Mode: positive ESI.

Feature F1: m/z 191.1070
strong (>30%): 191.1069 [precursor] 163.1118 [C11H15O+] 145.1014 [C11H13+] 135.1171 [C10H15+] 133.1015 [C10H13+] 131.0858 [C10H11+]
medium (5-30%): 149.0963 [C10H13O+] 146.0603 119.0857 [C9H11+] 107.0857 [C8H11+]
Annotation: Composition C12H15O2+; not identified further. RT 2.6 min.

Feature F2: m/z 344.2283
strong (>30%): 133.0862 [C6H13O3+ from *CCOCCOCCO] 89.0597 [C4H9O2+ from *CCOCCO]
medium (5-30%): 327.2013 [C14H31O8+] 187.1080 177.1123 [C8H17O4+ from *CCOCCOCCOCCO] 72.0810
weak (<5%): 328.2046 134.0895 90.0631 86.0965
Annotation: heptaethylene glycol, OCCOCCOCCOCCOCCOCCOCCO; C14H30O8, [M+NH4]+. No standard was run. Likely class: Organooxygen compounds. RT 2.2 min.
Candidates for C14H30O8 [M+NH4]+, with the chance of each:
- heptaethylene glycol, OCCOCCOCCOCCOCCOCCOCCO 0.95
- something else 0.05

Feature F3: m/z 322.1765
strong (>30%): 166.0864 [C9H12NO2+] 129.1024 [C6H13N2O+] 124.0759 [C7H10NO+] 120.0810 [C8H10N+] 72.0810 [C4H10N+]
medium (5-30%): 157.0972 [C7H13N2O2+] 142.0501 [C6H8NO3+] 114.0551 [C5H8NO2+] 86.0965 [C5H12N+] 84.0809 [C5H10N+]
Annotation: Ion C16H24N3O4+, likely [M+H]+ of C16H23N3O4; structure open. RT 2.5 min.

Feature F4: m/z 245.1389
strong (>30%): 121.1013 [C9H13+]
medium (5-30%): 227.1277 [C12H19O4+] 209.1174 [C12H17O3+] 191.1069 [C12H15O2+] 181.1225 [C11H17O2+] 163.1117 [C11H15O+] 149.0963 [C10H13O+] 122.1046 119.0857 [C9H11+]
weak (<5%): 86.0965
Annotation: Ion C12H21O5+, likely [M+H]+ of C12H20O5; structure open. RT 2.6 min.

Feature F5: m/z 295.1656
strong (>30%): 136.0760 [C8H10NO+]
medium (5-30%): 295.1648 [precursor] 251.1026 137.0794 120.0810 [C8H10N+] 86.0965 [C5H12N+] 84.0808 [C5H10N+] 72.0811 [C4H10N+] 70.0654 [C4H8N+]
weak (<5%): 119.0493 [C8H7O+]
Annotation: Formula C15H22N2O4, ion [M+H]+. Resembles H-Tyr-Leu-OH (CC(C)CC(NC(=O)C(N)Cc1ccc(O)cc1)C(=O)O) but not peak for peak; possibly an isomer. Belongs to Organic acids and derivatives / Carboxylic acids and derivatives. RT 2.4 min.

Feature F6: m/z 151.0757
strong (>30%): 128.0195 123.0806 [C8H11O+] 100.0244
medium (5-30%): 151.0755 [precursor] 129.0200 110.0088 105.0700 [C8H9+] 105.0034 95.0856 [C7H11+] 95.0492 [C6H7O+]
Annotation: Composition C9H11O2+; not identified further. RT 2.2 min.

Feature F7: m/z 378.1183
strong (>30%): 301.0708 [C16H13O6+] 255.0651 [C15H11O4+] 181.0497 [C9H9O4+] 139.0393 [C7H7O3+] 86.0965 84.0809 70.0654
medium (5-30%): 302.0743 233.0446 [C12H9O5+] 72.0810
Annotation: Composition C18H20NO8+; not identified further. RT 2.1 min.

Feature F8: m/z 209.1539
strong (>30%): 193.1228 [C12H17O2+] 168.1020 153.0911 [C9H13O2+] 149.0598 147.1171 [C11H15+] 133.1014 [C10H13+] 122.0966 107.0856 [C8H11+] 99.0804 [C6H11O+] 99.0441 [C5H7O2+]
Annotation: The ion is best explained as C13H21O2+. RT 2.5 min.

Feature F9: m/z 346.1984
strong (>30%): 187.1081 [C8H15N2O3+] 185.0812 [C9H13O4+] 86.0965 [C5H12N+] 72.0811 [C4H10N+]
medium (5-30%): 229.1183 [C10H17N2O4+] 215.1027 [C9H15N2O4+] 157.1335 [C8H17N2O+] 153.0547 [C8H9O3+] 84.0809 [C5H10N+] 70.0654 [C4H8N+]
Annotation: Ion C15H28N3O6+, likely [M+H]+ of C15H27N3O6; structure open. RT 2.2 min.

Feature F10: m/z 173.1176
strong (>30%): 141.0913 [C8H13O2+] 97.0648 [C6H9O+]
medium (5-30%): 156.1019 142.0946 123.0806 [C8H11O+] 95.0855 [C7H11+] 90.0550 85.0649 [C5H9O+] 81.0700 [C6H9+] 57.0703 [C4H9+]
Annotation: Ion C9H17O3+, likely [M+H]+ of C9H16O3; structure open. RT 2.2 min.

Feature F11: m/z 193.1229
strong (>30%): 147.1171 [C11H15+] 133.1015 [C10H13+]
medium (5-30%): 193.1228 [precursor] 175.1120 [C12H15O+] 134.1047 131.0859 [C10H11+] 119.0857 [C9H11+] 107.0856 [C8H11+] 105.0700 [C8H9+] 91.0543 [C7H7+]
Annotation: Composition C12H17O2+; not identified further. RT 2.6 min.

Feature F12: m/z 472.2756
strong (>30%): 133.0862 [C6H13O3+] 99.0441 [C5H7O2+] 89.0598 [C4H9O2+] 87.0441 [C4H7O2+]
medium (5-30%): 455.2487 [C20H39O11+] 155.0704 [C8H11O3+] 125.0600 [C7H9O2+] 111.0442 [C6H7O2+] 83.0493 [C5H7O+] 69.0338 [C4H5O+]
Annotation: Ion C20H42NO11+, likely [M+NH4]+ of C20H38O11; structure open. RT 2.5 min.
Candidates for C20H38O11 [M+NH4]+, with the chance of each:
- OCCOCCOCCOCCOC1COC2C(OCCOCCOCCO)COC12 (in silico) 0.12
- OCCOCCOCCOCCOC=COC=COCCOCCOCCOCCO (in silico) 0.03
- something else 0.85

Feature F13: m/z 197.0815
strong (>30%): 179.0705 [C10H11O3+] 151.0391 [C8H7O3+] 125.0599 [C7H9O2+] 73.0287 [C3H5O2+]
medium (5-30%): 197.0813 [precursor] 181.0861 152.0425 151.0755 [C9H11O2+]
Annotation: Ion C10H13O4+, likely [M+H]+ of C10H12O4; structure open. Likely class: Organooxygen compounds. RT 2.2 min.
Candidates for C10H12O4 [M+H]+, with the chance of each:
- beta-Hydroxypropiovanillone, COc1cc(C(=O)CCO)ccc1O 0.12
- something else 0.88

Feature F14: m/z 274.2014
strong (>30%): 70.0654 [C4H8N+]
medium (5-30%): 86.0965 [C5H12N+]
weak (<5%): 228.1598 [C12H22NO3+]
Annotation: Composition C14H28NO4+; not identified further. Likely class: Carboxylic acids and derivatives. RT 2.3 min.

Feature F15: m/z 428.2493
strong (>30%): 133.0862 [C6H13O3+] 111.0442 [C6H7O2+] 99.0441 [C5H7O2+] 89.0597 [C4H9O2+] 87.0441 [C4H7O2+]
medium (5-30%): 411.2224 [C18H35O10+] 155.0704 [C8H11O3+] 131.0706 [C6H11O3+] 83.0492 [C5H7O+] 69.0338 [C4H5O+]
Annotation: Composition C18H38NO10+; not identified further. RT 2.4 min.

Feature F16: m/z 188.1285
strong (>30%): 170.1177 [C9H16NO2+] 156.1020 [C8H14NO2+] 138.0917 [C8H12NO+] 110.0966 [C7H12N+]
medium (5-30%): 140.1073 [C8H14NO+] 139.0950 125.0964 [C8H13O+] 110.0602 [C6H8NO+] 95.0856 [C7H11+] 69.0702 [C5H9+]
Annotation: Ion C9H18NO3+, likely [M+H]+ of C9H17NO3; structure open. RT 2.5 min.

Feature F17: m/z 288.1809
strong (>30%): 174.0764 [C7H12NO4+] 128.0709 [C6H10NO2+]
medium (5-30%): 288.1814 [precursor] 243.1493 242.1753 [C13H24NO3+] 175.0796 146.0814 [C6H12NO3+] 98.0966 [C6H12N+] 86.0966 [C5H12N+] 82.0653 [C5H8N+]
Annotation: Ion C14H26NO5+, likely [M+H]+ of C14H25NO5; structure open. Likely class: Carboxylic acids and derivatives. RT 2.5 min.

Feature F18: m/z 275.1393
strong (>30%): 70.0654 [C4H8N+]
medium (5-30%): 275.1385 [precursor] 134.0814 [C5H12NO3+]
weak (<5%): 258.1700 86.0965 [C5H12N+] 71.0687
Annotation: Ion C15H19N2O3+, likely [M+H]+ of C15H18N2O3; structure open. Likely class: Carboxylic acids and derivatives. RT 2.3 min.
Candidates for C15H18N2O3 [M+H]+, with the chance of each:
- O=C(O)C1Cc2ccccc2CN1C(=O)C1CCCN1 0.32
- O=C(NC1(C(=O)O)Cc2ccccc2C1)C1CCCN1 (in silico) 0.05
- O=C(O)C1c2ccccc2CCN1C(=O)C1CCCN1 0.04
- something else 0.59

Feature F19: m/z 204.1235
strong (>30%): 187.0968 [C9H15O4+] 169.0860 [C9H13O3+] 141.0913 [C8H13O2+] 123.0806 [C8H11O+]
medium (5-30%): 151.0755 [C9H11O2+] 124.0840 105.0700 [C8H9+] 95.0855 [C7H11+] 81.0700 [C6H9+] 79.0544 [C6H7+]
Annotation: Ion C9H18NO4+, likely [M+NH4]+ of C9H14O4; structure open. RT 2.4 min.

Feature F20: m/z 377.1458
strong (>30%): 377.1457 [precursor] 243.0877 [C12H11N4O2+]
medium (5-30%): 244.0914 172.0871 [C10H10N3+] 116.0708 99.0441 [C5H7O2+] 86.0965 72.0810 69.0338 [C4H5O+] 57.0340 [C3H5O+]
Annotation: Level 3: C17H20N4O6 | [M+H]+ | Riboflavin or isomer | Cc1cc2nc3c(O)nc(=O)nc-3n(CC(O)C(O)C(O)CO)c2cc1C. RT 2.4 min.

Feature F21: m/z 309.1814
strong (>30%): 309.1809 [precursor] 96.0444 [C5H6NO+] 86.0965 [C5H12N+]
medium (5-30%): 132.1023 [C6H14NO2+] 130.0865 [C6H12NO2+] 112.0757 [C6H10NO+] 84.0809 [C5H10N+] 81.0336 [C5H5O+] 74.0239 [C2H4NO2+] 70.0655 [C4H8N+]
Annotation: Ion formula probably C16H25N2O4+. Likely class: Carboxylic acids and derivatives. RT 2.6 min.

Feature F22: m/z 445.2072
strong (>30%): 265.1435 [C15H21O4+]
medium (5-30%): 266.1468 247.1329 [C15H19O3+] 199.1122 [C14H15O+] 193.0864 [C11H13O3+] 187.1124 [C13H15O+] 175.0756 [C11H11O2+] 147.0807 [C10H11O+] 111.0442 [C6H7O2+] 86.0965
Annotation: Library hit: CC(C=CC1(O)C2(C)COC1(C)CC(OC1OC(CO)C(O)C(O)C1O)C2)=CC(=O)O; C21H32O10; [M+H]+. Isomers are not excluded. Compound class: Prenol lipids. RT 2.5 min.

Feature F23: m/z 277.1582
strong (>30%): 118.0686 [C5H12NS+] 70.0654 [C4H8N+]
medium (5-30%): 277.1579 [precursor] 119.0720
weak (<5%): 86.0965 [C5H12N+] 61.0110 [C2H5S+]
Annotation: Level 3: related to the [M+H]+ ion of Met-Leu, CSCCC(N)C(=O)NC(CC(C)C)C(=O)O, with +CH2 (+14.0157 Da). Ion C12H25N2O3S+, neutral C12H24N2O3S. Suggests one more CH2 (methylated form or homolog). The scaffold is a hypothesis. RT 2.1 min.

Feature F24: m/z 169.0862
strong (>30%): 169.0863 [precursor] 151.0756 [C9H11O2+] 138.0916 123.0807 [C8H11O+] 111.0442 [C6H7O2+] 109.0650 [C7H9O+] 99.0441 [C5H7O2+] 95.0855 [C7H11+] 81.0701 [C6H9+]
medium (5-30%): 110.0966
Annotation: Ion C9H13O3+, likely [M+H]+ of C9H12O3; structure open. RT 2.3 min.

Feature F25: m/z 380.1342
strong (>30%): 234.1236 181.0497 [C9H9O4+] 139.0393 [C7H7O3+] 86.0965
medium (5-30%): 182.0534 173.1287 110.0714 84.0809 72.0810 70.0654
Annotation: Composition C18H22NO8+; not identified further. RT 2.1 min.

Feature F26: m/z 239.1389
strong (>30%): 221.1285 [C12H17N2O2+] 175.1233 [C11H15N2+]
medium (5-30%): 239.1389 [precursor] 222.1320 176.1264 107.0605 [C6H7N2+]
Annotation: Ion C12H19N2O3+, likely [M+H]+ of C12H18N2O3; structure open. RT 2.2 min.

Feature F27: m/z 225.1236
strong (>30%): 225.1232 [precursor] 207.1128 [C11H15N2O2+] 179.1181 [C10H15N2O+] 161.1073 [C10H13N2+] 151.0756 [C9H11O2+] 107.0493 [C7H7O+] 105.0700 [C8H9+]
medium (5-30%): 207.1018 189.1026 [C11H13N2O+] 149.0599 [C9H9O2+]
Annotation: Ion C11H17N2O3+, likely [M+H]+ of C11H16N2O3; structure open. RT 2.2 min.

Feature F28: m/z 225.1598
strong (>30%): 225.1598 [precursor] 207.1494 [C12H19N2O+]
medium (5-30%): 209.0813 181.0497 155.0704 149.0963 [C10H13O+] 123.0806 [C8H11O+] 119.0857 [C9H11+] 95.0856 [C7H11+] 73.0287 [C3H5O2+]
Annotation: Ion C12H21N2O2+, likely [M+H]+ of C12H20N2O2; structure open. RT 2.4 min.

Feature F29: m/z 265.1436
strong (>30%): 265.1433 [precursor] 193.0864 [C11H13O3+] 175.0756 [C11H11O2+] 111.0442 [C6H7O2+]
medium (5-30%): 187.1119 [C13H15O+] 159.1169 [C12H15+] 159.0805 [C11H11O+] 147.0807 [C10H11O+] 105.0700 [C8H9+] 95.0492 [C6H7O+]
Annotation: Precursor ion composition C15H21O4+; no structure assigned. RT 2.5 min.

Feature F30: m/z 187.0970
strong (>30%): 151.0755 [C9H11O2+] 138.0917 123.0806 [C8H11O+]
medium (5-30%): 170.1176 169.0860 [C9H13O3+] 156.1019 110.0966 105.0700 [C8H9+] 95.0855 [C7H11+] 81.0700 [C6H9+]
Annotation: Ion C9H15O4+, likely [M+H]+ of C9H14O4; structure open. RT 2.2 min.

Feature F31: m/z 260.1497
strong (>30%): 146.0450 [C5H8NO4+] 100.0394 [C4H6NO2+]
medium (5-30%): 245.1383 214.1441 [C11H20NO3+] 209.1175 197.1178 [C11H17O3+] 179.1069 [C11H15O2+] 118.0500 [C4H8NO3+] 86.0965 [C5H12N+] 70.0654 [C4H8N+]
Annotation: Ion C12H22NO5+, likely [M+H]+ of C12H21NO5; structure open. RT 2.3 min.

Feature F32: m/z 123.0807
strong (>30%): 123.0806 [precursor] 88.0232 79.0180 [C5H3O+]
medium (5-30%): 100.0243 95.0855 [C7H11+] 95.0492 [C6H7O+] 81.0700 [C6H9+] 79.0544 [C6H7+] 70.0129 56.9653
Annotation: Ion C8H11O+, likely [M+H]+ of C8H10O; structure open. RT 2.2 min.

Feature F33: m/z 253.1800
strong (>30%): 235.1694 [C15H23O2+] 223.1693 [C14H23O2+] 217.1588 [C15H21O+] 175.1484 [C13H19+] 136.0760 119.0857 [C9H11+] 109.1013 [C8H13+] 107.0856 [C8H11+] 95.0856 [C7H11+] 81.0700 [C6H9+]
Annotation: Composition C15H25O3+; not identified further. RT 2.5 min.

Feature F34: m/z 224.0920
strong (>30%): 182.0815 [C9H12NO3+] 164.0706 [C9H10NO2+] 122.0602 [C7H8NO+]
medium (5-30%): 165.0739 161.0960 149.0961 [C10H13O+] 123.0805 [C8H11O+] 119.0857 [C9H11+] 99.0441 [C5H7O2+] 95.0855 [C7H11+]
Annotation: Ion C11H14NO4+, likely [M+H]+ of C11H13NO4; structure open. RT 2.3 min.

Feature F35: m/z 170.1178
strong (>30%): 170.1177 [precursor] 140.1073 [C8H14NO+] 138.0917 [C8H12NO+] 125.0964 [C8H13O+] 110.0966 [C7H12N+] 110.0602 [C6H8NO+] 107.0856 [C8H11+] 100.1121 [C6H14N+] 97.1013 [C7H13+] 95.0856 [C7H11+]
Annotation: Composition C9H16NO2+; not identified further. RT 2.5 min.

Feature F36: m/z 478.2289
strong (>30%): 149.0962 [C10H13O+] 149.0599 [C9H9O2+] 133.0498 [C5H9O4+] 115.0391 [C5H7O3+] 107.0492 [C7H7O+] 97.0285 [C5H5O2+] 87.0441 [C4H7O2+] 86.0965 69.0338 [C4H5O+]
medium (5-30%): 85.0285 [C4H5O2+]
Annotation: Composition C21H36NO11+; not identified further. RT 2.6 min.

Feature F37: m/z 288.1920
strong (>30%): 129.1025 [C6H13N2O+] 72.0810 [C4H10N+]
medium (5-30%): 157.0972 132.1022 [C6H14NO2+] 130.1060 86.0965 [C5H12N+]
weak (<5%): 143.1181 [C7H15N2O+]
Annotation: Level 3: related to the [M+H]+ ion of ValylIsoleucine, CCC(C)C(NC(=O)C(N)C(C)C)C(=O)O, with +C2H3NO (+57.0215 Da). Likely C13H25N3O4, observed as [M+H]+. Treat the relationship as a lead only. RT 2.2 min.

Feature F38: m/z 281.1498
strong (>30%): 281.1493 [precursor] 100.0757 [C5H10NO+] 96.0444 [C5H6NO+] 86.0965 [C5H12N+]
medium (5-30%): 264.1225 [C14H18NO4+] 134.0968 [C9H12N+] 120.0810 [C8H10N+] 116.0707 [C5H10NO2+] 84.0809 [C5H10N+] 70.0654 [C4H8N+]
Annotation: Ion C14H21N2O4+, likely [M+H]+ of C14H20N2O4; structure open. RT 2.3 min.
Candidates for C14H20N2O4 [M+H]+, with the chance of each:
- NCCCC(NC(Cc1ccccc1)C(=O)O)C(=O)O 0.09
- 2-(5-aminopentanoylamino)-3-(4-hydroxyphenyl)propanoic acid, NCCCCC(=O)NC(Cc1ccc(O)cc1)C(=O)O 0.08
- something else 0.83

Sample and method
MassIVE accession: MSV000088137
